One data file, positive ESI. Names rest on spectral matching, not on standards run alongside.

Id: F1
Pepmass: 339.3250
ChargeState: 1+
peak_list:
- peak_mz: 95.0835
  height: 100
  ion: "C7H11+"
- peak_mz: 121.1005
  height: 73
  ion: "C9H13+"
- peak_mz: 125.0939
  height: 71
  ion: "C8H13O+"
- peak_mz: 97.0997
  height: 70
  ion: "C7H13+"
- peak_mz: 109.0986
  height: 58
  ion: "C8H13+"
- peak_mz: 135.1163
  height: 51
  ion: "C10H15+"
- peak_mz: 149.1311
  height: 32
  ion: "C11H17+ loss of C11H26O2"
- peak_mz: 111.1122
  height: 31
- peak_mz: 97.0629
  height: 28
  ion: "C6H9O+"
- peak_mz: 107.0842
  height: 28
  ion: "C8H11+"
- peak_mz: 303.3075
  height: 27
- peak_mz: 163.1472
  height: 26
  ion: "C12H19+ loss of C10H24O2"
- peak_mz: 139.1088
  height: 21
  ion: "C9H15O+"
- peak_mz: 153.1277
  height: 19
  ion: "C10H17O+ loss of C12H26O"
- peak_mz: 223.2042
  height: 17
  ion: "C15H27O+ loss of C7H16O"
- peak_mz: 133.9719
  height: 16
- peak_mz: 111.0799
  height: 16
  ion: "C7H11O+"
- peak_mz: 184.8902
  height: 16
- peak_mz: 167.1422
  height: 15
  ion: "C11H19O+ loss of C11H24O"
- peak_mz: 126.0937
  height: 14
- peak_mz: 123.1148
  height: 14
  ion: "C9H15+"
- peak_mz: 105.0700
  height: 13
  ion: "C8H9+"
- peak_mz: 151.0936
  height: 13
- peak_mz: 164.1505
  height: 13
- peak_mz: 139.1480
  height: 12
  ion: "C10H19+"
- peak_mz: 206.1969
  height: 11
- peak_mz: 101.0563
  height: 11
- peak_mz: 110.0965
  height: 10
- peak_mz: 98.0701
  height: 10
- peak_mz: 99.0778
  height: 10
  ion: "C6H11O+"
- peak_mz: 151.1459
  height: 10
  ion: "C11H19+ loss of C11H24O2"
- peak_mz: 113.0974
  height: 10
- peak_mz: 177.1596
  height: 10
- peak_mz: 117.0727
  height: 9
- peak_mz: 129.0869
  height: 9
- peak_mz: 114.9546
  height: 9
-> Ion formula C22H43O2+; adduct and structure open. Confidence 0.98. Observed at 779 s.

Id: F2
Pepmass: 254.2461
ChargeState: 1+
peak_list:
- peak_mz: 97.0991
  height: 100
  ion: "C7H13+ loss of C9H19NO"
- peak_mz: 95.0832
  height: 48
  ion: "C7H11+ loss of C9H21NO"
- peak_mz: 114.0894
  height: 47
  ion: "C6H12NO+ loss of C10H20"
- peak_mz: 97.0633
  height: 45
  ion: "C6H9O+ loss of C10H23N"
- peak_mz: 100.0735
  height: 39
  ion: "C5H10NO+ loss of C11H22"
- peak_mz: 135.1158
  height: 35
  ion: "C10H15+ loss of C6H17NO"
- peak_mz: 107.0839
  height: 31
  ion: "C8H11+ loss of C8H21NO"
- peak_mz: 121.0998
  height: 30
  ion: "C9H13+ loss of C7H19NO"
- peak_mz: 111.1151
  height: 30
  ion: "C8H15+ loss of C8H17NO"
- peak_mz: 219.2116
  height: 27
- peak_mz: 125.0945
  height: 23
  ion: "C8H13O+ loss of C8H19N"
- peak_mz: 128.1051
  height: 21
  ion: "C7H14NO+ loss of C9H18"
- peak_mz: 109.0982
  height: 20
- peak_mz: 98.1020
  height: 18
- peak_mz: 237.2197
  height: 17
  ion: "C16H29O+ loss of NH3"
- peak_mz: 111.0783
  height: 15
  ion: "C7H11O+ loss of C9H21N"
- peak_mz: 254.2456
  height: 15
  ion: "precursor"
- peak_mz: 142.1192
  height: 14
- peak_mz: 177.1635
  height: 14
  ion: "C13H21+ loss of C3H11NO"
- peak_mz: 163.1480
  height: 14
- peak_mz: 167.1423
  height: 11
  ion: "C11H19O+ loss of C5H13N"
- peak_mz: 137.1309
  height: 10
  ion: "C10H17+ loss of C6H15NO"
- peak_mz: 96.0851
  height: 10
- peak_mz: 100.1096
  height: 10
  ion: "C6H14N+ loss of C10H18O"
- peak_mz: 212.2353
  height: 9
  ion: "C14H30N+ loss of C2H2O"
- peak_mz: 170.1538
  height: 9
  ion: "C10H20NO+ loss of C6H12"
- peak_mz: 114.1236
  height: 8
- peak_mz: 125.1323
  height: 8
  ion: "C9H17+ loss of C7H15NO"
- peak_mz: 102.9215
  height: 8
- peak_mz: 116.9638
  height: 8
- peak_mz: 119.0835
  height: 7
  ion: "C9H11+ loss of C7H21NO"
- peak_mz: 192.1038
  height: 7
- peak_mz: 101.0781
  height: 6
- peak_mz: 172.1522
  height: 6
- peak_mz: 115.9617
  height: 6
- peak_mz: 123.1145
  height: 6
  ion: "C9H15+ loss of C7H17NO"
-> Ion formula C16H32NO+; adduct and structure open. Confidence 1.00. Observed at 672 s.

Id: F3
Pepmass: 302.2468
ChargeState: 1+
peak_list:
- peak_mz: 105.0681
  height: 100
  ion: "C8H9+ loss of C12H23NO"
- peak_mz: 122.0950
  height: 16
  ion: "C8H12N+ loss of C12H20O"
- peak_mz: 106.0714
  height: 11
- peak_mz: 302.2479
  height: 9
  ion: "precursor"
- peak_mz: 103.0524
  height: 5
  ion: "C8H7+ loss of C12H25NO"
- peak_mz: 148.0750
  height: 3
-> Ion formula C20H32NO+; adduct and structure open. Confidence 1.00. Observed at 663 s.

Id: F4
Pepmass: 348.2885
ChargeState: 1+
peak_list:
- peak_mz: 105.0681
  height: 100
  ion: "C8H9+"
- peak_mz: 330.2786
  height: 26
  ion: "C22H36NO+ loss of H2O"
- peak_mz: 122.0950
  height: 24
  ion: "C8H12N+"
- peak_mz: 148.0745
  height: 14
  ion: "C9H10NO+"
- peak_mz: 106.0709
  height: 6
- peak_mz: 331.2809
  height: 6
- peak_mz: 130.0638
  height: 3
  ion: "C9H8N+"
- peak_mz: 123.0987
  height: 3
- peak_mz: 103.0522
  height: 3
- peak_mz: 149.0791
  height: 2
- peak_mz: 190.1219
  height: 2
  ion: "C12H16NO+ loss of C10H22O"
-> 3-hydroxytetradecanoyl phenethylamine, C22H37NO2, [M+H]+, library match (level 2). SMILES CCCCCCCCCCCC(O)CC(=O)NCCc1ccccc1 The spectrum does not place double bonds or branches. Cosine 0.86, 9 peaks. Observed at 691 s.

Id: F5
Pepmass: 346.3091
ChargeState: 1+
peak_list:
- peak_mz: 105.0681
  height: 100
  ion: "C8H9+"
- peak_mz: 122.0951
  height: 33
  ion: "C8H12N+"
- peak_mz: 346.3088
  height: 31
  ion: "precursor"
- peak_mz: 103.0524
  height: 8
  ion: "C8H7+"
- peak_mz: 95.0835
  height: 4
  ion: "C7H11+"
- peak_mz: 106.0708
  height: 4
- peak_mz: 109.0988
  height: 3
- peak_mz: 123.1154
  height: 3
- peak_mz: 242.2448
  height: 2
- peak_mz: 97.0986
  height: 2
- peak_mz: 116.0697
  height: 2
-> C23H40NO+; most likely C23H39NO as [M+H]+. No structure assigned. Likely class: Fatty Acyls. Confidence 0.97. Observed at 790 s.
Candidates for C23H39NO [M+H]+, with the chance of each: 0.05 N-(2-phenylethyl)pentadecanamide, CCCCCCCCCCCCCCC(=O)NCCc1ccccc1; 0.95 other

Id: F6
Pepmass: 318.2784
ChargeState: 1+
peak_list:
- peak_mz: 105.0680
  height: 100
  ion: "C8H9+"
- peak_mz: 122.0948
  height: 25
  ion: "C8H12N+ loss of C13H24O"
- peak_mz: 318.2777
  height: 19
  ion: "precursor"
- peak_mz: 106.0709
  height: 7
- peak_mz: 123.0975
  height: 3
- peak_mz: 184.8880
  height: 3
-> Ion formula C21H36NO+; adduct and structure open. Likely class: Fatty Acyls. Confidence 1.00. Observed at 726 s.

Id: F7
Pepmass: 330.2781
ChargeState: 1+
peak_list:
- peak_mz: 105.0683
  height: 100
  ion: "C8H9+"
- peak_mz: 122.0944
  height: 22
  ion: "C8H12N+"
- peak_mz: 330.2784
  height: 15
  ion: "precursor"
- peak_mz: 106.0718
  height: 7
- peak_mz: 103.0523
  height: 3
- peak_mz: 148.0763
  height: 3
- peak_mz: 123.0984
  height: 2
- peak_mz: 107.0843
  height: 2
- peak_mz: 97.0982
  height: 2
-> Ion formula C22H36NO+; adduct and structure open. Confidence 1.00. Observed at 722 s.

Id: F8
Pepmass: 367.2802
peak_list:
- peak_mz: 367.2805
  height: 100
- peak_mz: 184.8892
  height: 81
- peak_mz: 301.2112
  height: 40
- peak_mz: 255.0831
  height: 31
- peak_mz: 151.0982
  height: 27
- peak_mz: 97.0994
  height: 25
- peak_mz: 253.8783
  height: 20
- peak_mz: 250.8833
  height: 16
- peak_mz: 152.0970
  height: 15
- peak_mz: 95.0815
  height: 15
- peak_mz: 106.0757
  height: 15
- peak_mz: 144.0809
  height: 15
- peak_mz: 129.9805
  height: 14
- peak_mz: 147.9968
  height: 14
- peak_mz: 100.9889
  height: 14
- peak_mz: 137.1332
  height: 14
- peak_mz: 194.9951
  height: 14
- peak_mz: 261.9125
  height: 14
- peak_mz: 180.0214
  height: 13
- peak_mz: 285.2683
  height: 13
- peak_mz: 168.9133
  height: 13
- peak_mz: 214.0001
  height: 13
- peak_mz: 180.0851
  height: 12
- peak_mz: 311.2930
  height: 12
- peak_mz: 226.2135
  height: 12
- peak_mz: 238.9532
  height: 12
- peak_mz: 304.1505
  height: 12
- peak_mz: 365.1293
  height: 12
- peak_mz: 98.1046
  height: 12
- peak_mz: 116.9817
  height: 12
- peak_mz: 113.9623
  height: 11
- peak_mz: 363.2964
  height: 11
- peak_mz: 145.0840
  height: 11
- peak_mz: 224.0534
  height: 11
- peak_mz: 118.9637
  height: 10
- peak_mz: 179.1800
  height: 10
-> No annotation. Observed at 788 s.

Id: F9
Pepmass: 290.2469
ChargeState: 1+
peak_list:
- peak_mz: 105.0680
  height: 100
  ion: "C8H9+ loss of C11H23NO"
- peak_mz: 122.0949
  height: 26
  ion: "C8H12N+ loss of C11H20O"
- peak_mz: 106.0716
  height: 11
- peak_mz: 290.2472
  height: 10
  ion: "precursor"
- peak_mz: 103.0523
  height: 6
  ion: "C8H7+ loss of C11H25NO"
- peak_mz: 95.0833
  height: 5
  ion: "C7H11+ loss of C12H21NO"
- peak_mz: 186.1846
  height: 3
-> C19H32NO+; most likely C19H31NO as [M+H]+. No structure assigned. Likely class: Fatty Acyls. Confidence 0.96. Observed at 661 s.
Candidates for C19H31NO [M+H]+, with the chance of each: 0.20 N-(2-phenylethyl)undecanamide, CCCCCCCCCCC(=O)NCCc1ccccc1 (in silico); 0.80 other

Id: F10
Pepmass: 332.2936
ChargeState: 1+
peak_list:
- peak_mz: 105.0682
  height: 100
  ion: "C8H9+"
- peak_mz: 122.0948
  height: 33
  ion: "C8H12N+"
- peak_mz: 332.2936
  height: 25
  ion: "precursor"
- peak_mz: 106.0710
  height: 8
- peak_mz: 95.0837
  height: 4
  ion: "C7H11+"
- peak_mz: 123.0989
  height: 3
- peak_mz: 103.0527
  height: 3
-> C22H38NO+; most likely C22H37NO as [M+H]+. No structure assigned. Likely class: Fatty Acyls. Confidence 0.98. Observed at 768 s.
Candidates for C22H37NO [M+H]+, with the chance of each: 0.30 phenylethylamide 331, CCCCCCCCCCCCCC(=O)NCCc1ccccc1; 0.70 other

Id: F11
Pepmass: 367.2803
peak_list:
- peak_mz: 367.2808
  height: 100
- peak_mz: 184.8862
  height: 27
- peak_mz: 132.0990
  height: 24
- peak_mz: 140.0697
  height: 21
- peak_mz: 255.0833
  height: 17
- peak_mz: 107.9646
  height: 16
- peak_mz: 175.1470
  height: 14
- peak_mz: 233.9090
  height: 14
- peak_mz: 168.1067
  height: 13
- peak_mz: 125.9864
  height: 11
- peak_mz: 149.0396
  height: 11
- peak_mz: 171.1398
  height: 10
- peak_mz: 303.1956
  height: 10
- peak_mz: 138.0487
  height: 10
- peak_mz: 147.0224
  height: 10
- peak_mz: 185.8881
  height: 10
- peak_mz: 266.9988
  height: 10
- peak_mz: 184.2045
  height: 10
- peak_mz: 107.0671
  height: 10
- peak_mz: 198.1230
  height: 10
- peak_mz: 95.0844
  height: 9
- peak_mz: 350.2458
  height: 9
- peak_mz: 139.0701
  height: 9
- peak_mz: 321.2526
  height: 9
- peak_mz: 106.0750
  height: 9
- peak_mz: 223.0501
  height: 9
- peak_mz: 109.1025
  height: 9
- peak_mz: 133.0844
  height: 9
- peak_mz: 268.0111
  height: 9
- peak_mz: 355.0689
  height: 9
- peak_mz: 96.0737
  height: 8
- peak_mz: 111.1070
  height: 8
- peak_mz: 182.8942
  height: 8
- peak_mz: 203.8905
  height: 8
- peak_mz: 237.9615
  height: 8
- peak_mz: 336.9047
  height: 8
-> Unassigned. Observed at 787 s.

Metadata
Organism or sample type: Xenorhabdus
Acquired on: impact
Preparation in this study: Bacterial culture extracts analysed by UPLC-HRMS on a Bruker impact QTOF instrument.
Data set: Xenorhabdus Photorhabdus GoetheUni
Keywords: Xenorhabdus, Photorhabus
Repository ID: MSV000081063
